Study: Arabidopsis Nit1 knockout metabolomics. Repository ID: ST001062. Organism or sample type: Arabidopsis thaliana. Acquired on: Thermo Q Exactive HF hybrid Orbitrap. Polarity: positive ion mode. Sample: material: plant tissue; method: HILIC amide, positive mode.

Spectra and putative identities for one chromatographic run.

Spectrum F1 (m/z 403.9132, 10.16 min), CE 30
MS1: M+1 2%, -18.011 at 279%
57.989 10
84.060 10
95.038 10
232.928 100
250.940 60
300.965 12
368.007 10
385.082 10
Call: Unknown.

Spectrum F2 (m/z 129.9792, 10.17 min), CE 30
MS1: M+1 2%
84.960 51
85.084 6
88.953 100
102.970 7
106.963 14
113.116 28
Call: Not annotated.

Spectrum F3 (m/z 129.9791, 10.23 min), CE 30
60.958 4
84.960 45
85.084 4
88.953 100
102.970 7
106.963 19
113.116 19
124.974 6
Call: Not annotated.

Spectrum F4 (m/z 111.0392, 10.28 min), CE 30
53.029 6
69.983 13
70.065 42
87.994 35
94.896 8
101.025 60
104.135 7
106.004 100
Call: No confident match or formula.

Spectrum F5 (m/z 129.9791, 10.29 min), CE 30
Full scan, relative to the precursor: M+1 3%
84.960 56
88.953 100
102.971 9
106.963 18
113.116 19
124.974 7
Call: Unknown.

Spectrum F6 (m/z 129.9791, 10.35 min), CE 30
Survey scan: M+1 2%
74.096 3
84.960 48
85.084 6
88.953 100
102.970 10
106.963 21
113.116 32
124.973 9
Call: No annotation.

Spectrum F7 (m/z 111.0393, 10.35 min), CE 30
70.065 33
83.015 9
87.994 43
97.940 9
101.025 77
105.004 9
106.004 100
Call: No confident match or formula.

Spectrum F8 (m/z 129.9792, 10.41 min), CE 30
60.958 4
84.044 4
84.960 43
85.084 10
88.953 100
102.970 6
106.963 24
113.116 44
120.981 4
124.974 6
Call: No confident match or formula.

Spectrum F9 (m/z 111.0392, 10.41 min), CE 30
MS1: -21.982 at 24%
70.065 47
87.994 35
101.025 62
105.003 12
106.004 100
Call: Unknown.

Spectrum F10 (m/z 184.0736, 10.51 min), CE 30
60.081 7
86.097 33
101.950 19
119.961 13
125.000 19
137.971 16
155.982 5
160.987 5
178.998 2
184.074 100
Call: [M]+ of C5H15NO4P: Phosphocholine, C[N+](C)(C)CCOP(=O)([O-])O.
Peaks:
  60.081 C3H10N+ protonated trimethylamine
  86.097 C5H12N+ (H3PO4 lost)
  125.000 C2H6O4P+ (C3H9N lost)
  184.074 C5H15NO4P+ (precursor)
Candidates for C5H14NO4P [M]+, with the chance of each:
  Phosphocholine, C[N+](C)(C)CCOP(=O)([O-])O 0.98
  something else 0.02

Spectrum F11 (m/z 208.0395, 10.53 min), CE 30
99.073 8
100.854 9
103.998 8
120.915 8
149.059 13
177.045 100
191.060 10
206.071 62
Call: Not annotated.

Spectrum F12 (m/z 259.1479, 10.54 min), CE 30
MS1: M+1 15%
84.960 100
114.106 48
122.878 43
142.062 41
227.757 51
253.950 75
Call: Unknown.

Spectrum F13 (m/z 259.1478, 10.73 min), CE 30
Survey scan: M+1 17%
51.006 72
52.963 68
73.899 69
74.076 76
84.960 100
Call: Unassigned.

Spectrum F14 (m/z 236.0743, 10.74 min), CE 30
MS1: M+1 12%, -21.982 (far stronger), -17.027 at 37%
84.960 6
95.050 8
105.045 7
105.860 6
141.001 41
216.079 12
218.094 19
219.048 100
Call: [M+NH4]+ of C12H10O2S: Diphenylsulfone, O=S(=O)(c1ccccc1)c1ccccc1. Class: Benzene and substituted derivatives.
Peaks:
  95.050 C6H7O+
  141.001 C6H5O2S+ (C6H9N lost)
  219.048 C12H11O2S+ (NH3 lost)
Candidates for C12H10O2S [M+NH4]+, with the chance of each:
  Diphenylsulfone, O=S(=O)(c1ccccc1)c1ccccc1 0.93
  something else 0.07

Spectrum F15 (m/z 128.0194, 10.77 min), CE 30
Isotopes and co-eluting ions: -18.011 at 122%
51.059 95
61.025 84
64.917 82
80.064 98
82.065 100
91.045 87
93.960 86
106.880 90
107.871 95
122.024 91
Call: Unknown.

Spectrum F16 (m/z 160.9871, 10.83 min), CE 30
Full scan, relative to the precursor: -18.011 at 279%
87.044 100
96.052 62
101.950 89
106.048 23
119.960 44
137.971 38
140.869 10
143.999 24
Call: Unassigned.

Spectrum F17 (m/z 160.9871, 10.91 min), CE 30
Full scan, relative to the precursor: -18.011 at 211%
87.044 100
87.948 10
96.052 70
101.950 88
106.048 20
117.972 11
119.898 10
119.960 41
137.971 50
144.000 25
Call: Unknown.

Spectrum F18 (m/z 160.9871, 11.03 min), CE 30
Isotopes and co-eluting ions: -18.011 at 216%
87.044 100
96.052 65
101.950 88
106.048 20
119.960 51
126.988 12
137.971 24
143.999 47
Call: Unknown.

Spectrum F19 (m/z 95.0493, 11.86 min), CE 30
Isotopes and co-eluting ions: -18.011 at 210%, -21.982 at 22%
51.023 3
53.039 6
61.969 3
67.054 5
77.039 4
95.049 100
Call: Composition C6H7O+; not identified further.
Peaks:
  51.023 C4H3+ (C2H4O lost)
  53.039 C4H5+ (C2H2O lost)
  67.054 C5H7+ (CO lost)
  77.039 C6H5+ (H2O lost)
  95.049 C6H7O+ (precursor)

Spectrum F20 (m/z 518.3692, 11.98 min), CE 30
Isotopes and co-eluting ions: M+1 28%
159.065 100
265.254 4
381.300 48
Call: C27H52NO8+; most likely C27H48O8 as [M+NH4]+. No structure assigned.
Peaks:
  159.065 C7H11O4+
  381.300 C23H41O4+
Candidates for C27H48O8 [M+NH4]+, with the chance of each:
  2,3-diacetyloxypropyl 12-acetyloxyoctadecanoate, CCCCCCC(CCCCCCCCCCC(=O)OCC(COC(C)=O)OC(C)=O)OC(C)=O 0.45
  1,3-diacetyloxypropan-2-yl 12-acetyloxyoctadecanoate, CCCCCCC(CCCCCCCCCCC(=O)OC(COC(C)=O)COC(C)=O)OC(C)=O 0.07
  CCCCCCCC(CCCCCCCCCC(=O)OCC(COC(C)=O)OC(C)=O)OC(C)=O 0.06
  2,3-diacetyloxypropyl 9-acetyloxyoctadecanoate, CCCCCCCCCC(CCCCCCCC(=O)OCC(COC(C)=O)OC(C)=O)OC(C)=O 0.04
  1,3-diacetyloxypropan-2-yl 10-acetyloxyoctadecanoate, CCCCCCCCC(CCCCCCCCC(=O)OC(COC(C)=O)COC(C)=O)OC(C)=O 0.03
  something else 0.35

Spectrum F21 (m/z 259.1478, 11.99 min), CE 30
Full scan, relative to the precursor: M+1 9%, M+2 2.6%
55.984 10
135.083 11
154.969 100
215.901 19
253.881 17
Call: No confident match or formula.

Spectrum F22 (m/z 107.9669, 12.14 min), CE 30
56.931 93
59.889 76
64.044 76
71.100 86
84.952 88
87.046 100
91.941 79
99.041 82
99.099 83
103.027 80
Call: No annotation.

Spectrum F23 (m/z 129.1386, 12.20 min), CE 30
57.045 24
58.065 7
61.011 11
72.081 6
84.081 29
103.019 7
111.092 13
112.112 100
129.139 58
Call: C7H17N2+; most likely C7H16N2 as [M+H]+. No structure assigned.
Peaks:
  57.045 C2H5N2+ (C5H12 lost)
  58.065 C3H8N+ (C4H9N lost)
  72.081 C4H10N+ (C3H7N lost)
  84.081 C5H10N+ (C2H7N lost)
  112.112 C7H14N+ (NH3 lost)
  129.139 C7H17N2+ (precursor)
Candidates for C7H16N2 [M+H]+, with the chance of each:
  3-pyrrolidin-1-ylpropan-1-amine, NCCCN1CCCC1 0.23
  something else 0.77

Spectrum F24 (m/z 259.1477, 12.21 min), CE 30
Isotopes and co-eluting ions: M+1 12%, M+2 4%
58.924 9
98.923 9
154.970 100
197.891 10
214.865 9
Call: No confident match or formula.

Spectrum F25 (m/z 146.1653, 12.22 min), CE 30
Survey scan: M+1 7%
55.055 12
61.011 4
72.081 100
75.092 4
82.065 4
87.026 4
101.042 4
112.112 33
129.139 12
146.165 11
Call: C7H19N3, seen as [M+H]+. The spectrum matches spermidine, NCCCCNCCCN (MSI level 2). A positional isomer or stereoisomer could give the same spectrum.
Peaks:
  55.055 C4H7+ (C3H13N3 lost)
  72.081 C4H10N+ (C3H10N2 lost)
  75.092 C3H11N2+ (C4H9N lost)
  129.139 C7H17N2+ (NH3 lost)
  146.165 C7H20N3+ (precursor)
